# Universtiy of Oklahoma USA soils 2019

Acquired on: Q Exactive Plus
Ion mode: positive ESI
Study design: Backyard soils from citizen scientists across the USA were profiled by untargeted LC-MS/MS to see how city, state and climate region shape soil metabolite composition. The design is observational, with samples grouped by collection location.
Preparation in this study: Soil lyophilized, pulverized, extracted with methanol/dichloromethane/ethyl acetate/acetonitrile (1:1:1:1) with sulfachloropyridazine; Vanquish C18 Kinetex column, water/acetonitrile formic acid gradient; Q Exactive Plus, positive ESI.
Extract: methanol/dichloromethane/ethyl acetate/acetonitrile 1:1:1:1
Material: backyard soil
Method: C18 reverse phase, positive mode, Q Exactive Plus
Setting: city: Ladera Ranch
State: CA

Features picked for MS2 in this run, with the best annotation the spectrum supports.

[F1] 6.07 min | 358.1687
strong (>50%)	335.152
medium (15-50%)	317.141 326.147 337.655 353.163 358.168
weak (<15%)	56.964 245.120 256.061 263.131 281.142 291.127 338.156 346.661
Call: Unassigned.

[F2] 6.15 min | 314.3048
strong (>50%)	86.060 [C4H8NO+] 296.294 [C19H38NO+ loss of H2O] 314.305 [C19H40NO2+ (precursor)]
medium (15-50%)	57.071 [C4H9+] 100.076 [C5H10NO+]
weak (<15%)	56.050 56.965 58.066 [C3H8N+] 70.066 71.086 [C5H11+] 85.102 [C6H13+] 104.071 [C4H10NO2+] 118.086 270.278
Call: Ion C19H40NO2+, likely [M+H]+ of C19H39NO2; structure open.

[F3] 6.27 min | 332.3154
strong (>50%)	332.315 [C19H42NO3+ (precursor)]
medium (15-50%)	88.076 [C4H10NO+] 284.294 [C18H38NO+ loss of CH4O2]
weak (<15%)	56.050 [C3H6N+] 56.965 57.071 [C4H9+] 58.066 [C3H8N+] 71.086 [C5H11+] 74.061 [C3H8NO+] 85.102 91.054 [C7H7+] 118.086 [C5H12NO2+] 122.081 [C4H12NO3+] 149.059
Call: The ion is C19H42NO3+.

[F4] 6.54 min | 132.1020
strong (>50%)	86.097 [C5H12N+ loss of CH2O2]
medium (15-50%)	99.004 122.019
weak (<15%)	60.987 69.070 [C5H9+ loss of CH5NO2] 78.998 97.008 104.009 132.102 [C6H14NO2+ (precursor)]
Call: Ion C6H14NO2+, likely [M+H]+ of C6H13NO2; structure open.
Structure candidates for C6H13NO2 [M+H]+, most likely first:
  Leucine, CC(C)CC(N)C(=O)O, p=0.30
  Isoleucine, CCC(C)C(N)C(=O)O, p=0.13
  Norleucine, CCCCC(N)C(=O)O, p=0.03
  none of these, p=0.54

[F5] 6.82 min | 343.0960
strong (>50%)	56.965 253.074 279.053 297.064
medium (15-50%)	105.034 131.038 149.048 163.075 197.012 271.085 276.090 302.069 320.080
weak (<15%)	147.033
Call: No annotation.

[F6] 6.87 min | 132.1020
strong (>50%)	86.097 [C5H12N+ loss of CH2O2]
medium (15-50%)	122.019
weak (<15%)	69.070 [C5H9+ loss of CH5NO2] 80.993 91.055 97.008 99.004 132.102 [C6H14NO2+ (precursor)]
Call: Ion C6H14NO2+, likely [M+H]+ of C6H13NO2; structure open.
Structure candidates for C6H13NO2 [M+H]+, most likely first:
  Leucine, CC(C)CC(N)C(=O)O, p=0.30
  Isoleucine, CCC(C)C(N)C(=O)O, p=0.13
  Norleucine, CCCCC(N)C(=O)O, p=0.03
  none of these, p=0.54

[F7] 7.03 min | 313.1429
strong (>50%)	91.055 [C7H7+]
medium (15-50%)	149.023 [C8H5O3+]
weak (<15%)	56.965 57.071 69.070 81.071 84.960 93.070 95.086 192.910 248.901 266.911 270.088 298.083
Call: Benzyl butyl phthalate, CCCCOC(=O)c1ccccc1C(=O)OCc1ccccc1 or a close isomer (C19H20O4, [M+H]+). Likely class: Benzene and substituted derivatives.
Structure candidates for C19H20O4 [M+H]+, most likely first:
  Benzyl butyl phthalate, CCCCOC(=O)c1ccccc1C(=O)OCc1ccccc1, p=0.91
  none of these, p=0.09

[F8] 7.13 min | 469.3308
strong (>50%)	469.331 [C30H45O4+ (precursor)]
medium (15-50%)	107.086 [C8H11+] 133.101 [C10H13+]
weak (<15%)	67.055 [C5H7+] 69.070 [C5H9+] 79.055 [C6H7+] 81.070 [C6H9+] 89.060 91.055 [C7H7+] 95.086 [C7H11+] 119.086 [C9H11+] 195.028 284.180 451.320 [C30H43O3+ loss of H2O]
Call: The ion is C30H45O4+.

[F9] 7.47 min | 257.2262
strong (>50%)	175.148 [C13H19+ loss of C6H10] 257.226 [C19H29+ (precursor)]
medium (15-50%)	81.070 [C6H9+] 95.086 [C7H11+] 97.101 [C7H13+] 105.070 [C8H9+] 107.086 [C8H11+] 109.101 [C8H13+] 119.085 [C9H11+] 123.117 [C9H15+] 133.101 [C10H13+] 147.116 [C11H15+] 161.132 [C12H17+ loss of C7H12] 187.148 [C14H19+ loss of C5H10]
Call: The ion is C19H29+.

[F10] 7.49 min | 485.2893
strong (>50%)	133.101 [C10H13+]
medium (15-50%)	91.055 [C7H7+]
weak (<15%)	57.070 104.062 105.070 [C8H9+] 111.081 [C7H11O+] 147.080 [C10H11O+] 149.096 [C10H13O+] 171.102
Call: Level 3: C29H40O6 | [M+H]+ | CCCc1ccc(C2OC(C(O)CO)C3OC(c4ccc(CCC)cc4)OC(CCC)C3O2)cc1 or isomer

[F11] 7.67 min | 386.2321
strong (>50%)	194.045 [C9H8NO4+] 250.107 [C13H16NO4+]
medium (15-50%)	386.232 [C23H32NO4+ (precursor)]
weak (<15%)	70.904 166.049 [C8H8NO3+] 182.045 190.049 192.029 [C9H6NO4+] 210.040 232.096
Call: Tentative composition C23H32NO4+.

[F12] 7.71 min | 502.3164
strong (>50%)	133.101 [C10H13+]
medium (15-50%)	91.055 [C7H7+] 149.096 [C10H13O+] 171.102 [C9H15O3+] 189.112 [C9H17O4+]
weak (<15%)	57.071 69.070 79.055 [C6H7+] 81.070 85.065 [C5H9O+] 93.070 105.070 [C8H9+] 111.081 153.090 [C9H13O2+]
Call: [M+NH4]+ of C29H40O6; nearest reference CCCc1ccc(C2OC(C(O)CO)C3OC(c4ccc(CCC)cc4)OC(CCC)C3O2)cc1, or a close isomer.

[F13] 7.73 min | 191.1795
strong (>50%)	95.086 [C7H11+ loss of C7H12] 121.101 [C9H13+ loss of C5H10] 191.179 [C14H23+ (precursor)]
medium (15-50%)	69.070 [C5H9+] 93.070 [C7H9+ loss of C7H14] 107.086 [C8H11+ loss of C6H12] 109.101 [C8H13+ loss of C6H10] 135.117 [C10H15+ loss of C4H8]
weak (<15%)	55.055 [C4H7+] 67.055 [C5H7+] 79.054 [C6H7+] 81.070 [C6H9+] 83.086 [C6H11+] 149.132 [C11H17+ loss of C3H6]
Call: The ion is C14H23+.

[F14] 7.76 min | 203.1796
strong (>50%)	203.179 [C15H23+ (precursor)]
medium (15-50%)	95.086 [C7H11+] 105.070 [C8H9+ loss of C7H14] 107.086 [C8H11+ loss of C7H12] 109.101 [C8H13+ loss of C7H10] 119.086 [C9H11+ loss of C6H12] 133.101 [C10H13+ loss of C5H10] 147.117 [C11H15+ loss of C4H8] 161.132 [C12H17+ loss of C3H6]
weak (<15%)	69.070 [C5H9+] 81.070 [C6H9+] 91.054 [C7H7+] 93.070 [C7H9+] 121.101 [C9H13+ loss of C6H10]
Call: The ion is C15H23+.

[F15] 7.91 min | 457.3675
strong (>50%)	95.086 [C7H11+] 411.361 [C29H47O+ loss of CH2O2]
medium (15-50%)	81.070 [C6H9+] 93.070 [C7H9+] 107.086 [C8H11+] 109.101 [C8H13+] 119.085 [C9H11+] 121.101 [C9H13+] 133.101 [C10H13+] 135.117 [C10H15+] 163.148 [C12H19+] 189.163 [C14H21+] 191.179 [C14H23+] 203.179 [C15H23+]
Call: Ion C30H49O3+, likely [M+H]+ of C30H48O3; structure open.
Structure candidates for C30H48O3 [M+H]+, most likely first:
  Oleanolic acid, CC1(C)CCC2(C(=O)O)CCC3(C)C(=CCC4C5(C)CCC(O)C(C)(C)C5CCC43C)C2C1, p=0.30
  Ursolic acid, CC1CCC2(C(=O)O)CCC3(C)C(=CCC4C5(C)CCC(O)C(C)(C)C5CCC43C)C2C1C, p=0.15
  CC(C)=C1CCC2(C(=O)O)CCC3(C)C(CCC4C5(C)CCC(O)C(C)(C)C5CCC43C)C12, p=0.08
  28-oxoallobetulin, CC1(C)CCC23CCC4(C)C(CCC5C6(C)CCC(O)C(C)(C)C6CCC54C)C2C1OC3=O, p=0.04
  Maprounic acid, CC1(C)CCC2(C(=O)O)CC=C3C(C)(CCC4C3(C)CCC3C(C)(C)C(O)CCC43C)C2C1, p=0.03
  none of these, p=0.40

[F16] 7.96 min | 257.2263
strong (>50%)	257.226 [C19H29+ (precursor)]
medium (15-50%)	81.070 [C6H9+] 95.086 [C7H11+] 105.070 [C8H9+] 109.101 [C8H13+] 119.086 [C9H11+] 133.101 [C10H13+] 147.117 [C11H15+] 161.132 [C12H17+ loss of C7H12] 175.148 [C13H19+ loss of C6H10] 187.149 [C14H19+ loss of C5H10]
weak (<15%)	93.070 [C7H9+] 97.101 [C7H13+] 135.117 [C10H15+]
Call: The ion is C19H29+.
Structure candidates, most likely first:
  Androstane-3,17-diol, CC12CCC3C(CCC4CC(O)CCC43C)C1CCC2O as [M+H-2H2O]+, p=0.16
  CC12CCCC1C1CC=C3CC(O)CCC3(C)C1CC2 as [M+H-H2O]+, p=0.09
  CC12CCCC=C1CCC1C2CCC2(C)C(O)CCC12 as [M+H-H2O]+, p=0.09
  none of these, p=0.66

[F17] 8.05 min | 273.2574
strong (>50%)	149.132 [C11H17+] 163.148 [C12H19+] 273.257 [C20H33+ (precursor)]
medium (15-50%)	55.055 [C4H7+] 69.070 [C5H9+] 81.070 [C6H9+] 93.070 [C7H9+] 95.086 [C7H11+] 107.086 [C8H11+] 109.101 [C8H13+] 119.086 [C9H11+] 121.101 [C9H13+] 123.117 [C9H15+] 135.117 [C10H15+]
Call: The ion is C20H33+.

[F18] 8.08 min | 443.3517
strong (>50%)	69.071 [C5H9+] 81.070 [C6H9+] 443.349 [C29H47O3+ (precursor)]
medium (15-50%)	57.071 [C4H9+] 83.086 [C6H11+] 93.070 [C7H9+] 95.086 [C7H11+] 105.070 [C8H9+] 107.086 [C8H11+] 109.101 [C8H13+] 119.086 [C9H11+] 121.101 [C9H13+] 159.117 [C12H15+] 283.241
Call: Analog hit: ergocalciferol | C=C1CCC(O)CC1=CC=C1CCCC2(C)C1CCC2C(C)C=CC(C)C(C)C | [M+H]+ | delta +46.0055 | +CH2O2. (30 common, 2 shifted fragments) So [M+H]+ of C29H46O3. The link is tentative.

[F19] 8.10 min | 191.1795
strong (>50%)	121.101 [C9H13+ loss of C5H10] 135.117 [C10H15+ loss of C4H8] 191.179 [C14H23+ (precursor)]
medium (15-50%)	69.070 [C5H9+] 83.086 [C6H11+] 93.070 [C7H9+ loss of C7H14] 95.086 [C7H11+ loss of C7H12] 107.086 [C8H11+ loss of C6H12] 109.101 [C8H13+ loss of C6H10] 149.132 [C11H17+ loss of C3H6]
weak (<15%)	55.055 [C4H7+] 79.055 [C6H7+] 105.070 [C8H9+ loss of C6H14] 145.101
Call: The ion is C14H23+.

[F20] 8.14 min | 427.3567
strong (>50%)	95.086 [C7H11+] 119.086 [C9H11+] 133.101 [C10H13+] 201.164 [C15H21+] 409.346 [C29H45O+ loss of H2O] 427.360 [C29H47O2+ (precursor)]
medium (15-50%)	81.070 [C6H9+] 107.086 [C8H11+] 109.101 [C8H13+] 121.101 [C9H13+] 175.148 [C13H19+] 177.164 [C13H21+] 189.164 [C14H21+] 215.179 [C16H23+]
Call: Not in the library, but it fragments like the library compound (CC(=CCCC(C)C1CCC2(C)C3=CCC4C(C)(C)C(=O)CCC4(C)C3CCC12C)C(=O)O) offset by -27.9949 = -CO. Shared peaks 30, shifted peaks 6. Likely C29H46O2, observed as [M+H]+. The formula is firmer than the structure.

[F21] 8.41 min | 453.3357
strong (>50%)	453.335 [C30H45O3+ (precursor)]
medium (15-50%)	95.086 [C7H11+] 107.086 [C8H11+] 109.101 [C8H13+] 137.096 [C9H13O+]
weak (<15%)	81.070 [C6H9+] 93.070 [C7H9+] 105.070 [C8H9+] 119.085 [C9H11+] 133.101 [C10H13+] 159.117 [C12H15+] 173.132 [C13H17+] 195.029 251.090
Call: The ion is C30H45O3+.

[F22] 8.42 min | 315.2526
strong (>50%)	81.070 [C6H9+] 95.086 [C7H11+] 187.112 279.231 [C18H31O2+ loss of 2 H2O]
medium (15-50%)	55.055 [C4H7+] 67.055 [C5H7+] 69.070 [C5H9+] 93.070 [C7H9+] 107.086 [C8H11+] 109.101 [C8H13+] 121.102 [C9H13+] 133.101 [C10H13+] 261.220 [C18H29O+ loss of 3 H2O] 297.243 [C18H33O3+ loss of H2O]
Call: Ion C18H35O4+, likely [M+H]+ of C18H34O4; structure open.

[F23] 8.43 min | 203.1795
strong (>50%)	203.179 [C15H23+ (precursor)]
medium (15-50%)	67.055 [C5H7+] 81.070 [C6H9+] 95.086 [C7H11+] 105.070 [C8H9+ loss of C7H14] 107.086 [C8H11+ loss of C7H12] 109.101 [C8H13+ loss of C7H10] 119.086 [C9H11+ loss of C6H12] 133.101 [C10H13+ loss of C5H10] 147.117 [C11H15+ loss of C4H8] 161.132 [C12H17+ loss of C3H6]
weak (<15%)	69.071 [C5H9+] 91.055 [C7H7+] 121.101 [C9H13+ loss of C6H10]
Call: The ion is C15H23+.

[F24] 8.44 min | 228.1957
strong (>50%)	81.070 [C6H9+] 95.086 [C7H11+]
medium (15-50%)	55.055 [C4H7+] 67.055 [C5H7+] 69.070 [C5H9+] 83.086 [C6H11+] 97.101 [C7H13+] 109.101 [C8H13+] 175.148 [C13H19+ loss of 2 H2O + NH3] 193.158 [C13H21O+ loss of H2O + NH3]
weak (<15%)	111.080 [C7H11O+] 133.101 [C10H13+ loss of C3H13NO2] 211.169 [C13H23O2+ loss of NH3] 228.196 [C13H26NO2+ (precursor)]
Call: The ion is C13H26NO2+.

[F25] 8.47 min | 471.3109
strong (>50%)	251.128 [C14H19O4+]
medium (15-50%)	81.070 [C6H9+] 105.070 [C8H9+] 107.085 [C8H11+] 119.085 [C9H11+] 121.101 [C9H13+] 147.117 [C11H15+] 195.029 [C9H7O5+] 203.179 [C15H23+] 233.081 [C13H13O4+] 233.116 [C14H17O3+] 251.092 [C13H15O5+] 251.164 [C15H23O3+] 453.298
Call: The ion is C29H43O5+.

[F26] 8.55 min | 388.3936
strong (>50%)	91.055 [C7H7+] 388.393 [C27H50N+ (precursor)]
medium (15-50%)	58.066 [C3H8N+] 296.330 [C20H42N+ loss of C7H8]
weak (<15%)	56.987 195.028 195.237 233.267
Call: The ion is C27H50N+. Likely class: Benzene and substituted derivatives.

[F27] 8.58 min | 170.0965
strong (>50%)	170.096 [C12H12N+ (precursor)]
medium (15-50%)	92.050 [C6H6N+ loss of C6H6] 93.058 [C6H7N+•]
weak (<15%)	69.070 128.952 153.070 [C12H9+ loss of NH3]
Call: The ion is C12H12N+.

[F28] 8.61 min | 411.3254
strong (>50%)	69.070 [C5H9+] 411.323 [C28H43O2+ (precursor)]
medium (15-50%)	55.055 [C4H7+] 57.071 [C4H9+] 81.070 [C6H9+] 83.086 [C6H11+] 93.070 [C7H9+] 95.086 [C7H11+] 107.086 [C8H11+] 109.101 [C8H13+] 173.096 [C12H13O+]
weak (<15%)	105.070 [C8H9+] 119.086 [C9H11+] 191.106
Call: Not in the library, but it fragments like ergocalciferol (C=C1CCC(O)CC1=CC=C1CCCC2(C)C1CCC2C(C)C=CC(C)C(C)C) offset by +13.9793 = +O -H2. 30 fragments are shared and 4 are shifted. Ion C28H43O2+, neutral C28H42O2. Most simply CH2 oxidized to a carbonyl, position undetermined. Treat the relationship as a lead only.

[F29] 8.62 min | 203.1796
strong (>50%)	147.117 [C11H15+ loss of C4H8] 203.179 [C15H23+ (precursor)]
medium (15-50%)	81.070 [C6H9+] 95.086 [C7H11+] 105.070 [C8H9+ loss of C7H14] 107.086 [C8H11+ loss of C7H12] 109.102 [C8H13+ loss of C7H10] 119.086 [C9H11+ loss of C6H12] 133.101 [C10H13+ loss of C5H10]
weak (<15%)	67.055 [C5H7+] 91.055 [C7H7+] 93.070 [C7H9+] 121.101 [C9H13+ loss of C6H10] 161.132 [C12H17+ loss of C3H6]
Call: The ion is C15H23+.

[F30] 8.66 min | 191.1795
strong (>50%)	191.179 [C14H23+ (precursor)]
medium (15-50%)	69.070 [C5H9+] 93.070 [C7H9+ loss of C7H14] 95.086 [C7H11+ loss of C7H12] 107.086 [C8H11+ loss of C6H12] 109.101 [C8H13+ loss of C6H10] 121.101 [C9H13+ loss of C5H10] 135.117 [C10H15+ loss of C4H8]
weak (<15%)	55.055 [C4H7+] 69.963 79.055 [C6H7+] 83.086 [C6H11+] 91.055 [C7H7+] 149.132 [C11H17+ loss of C3H6]
Call: The ion is C14H23+.
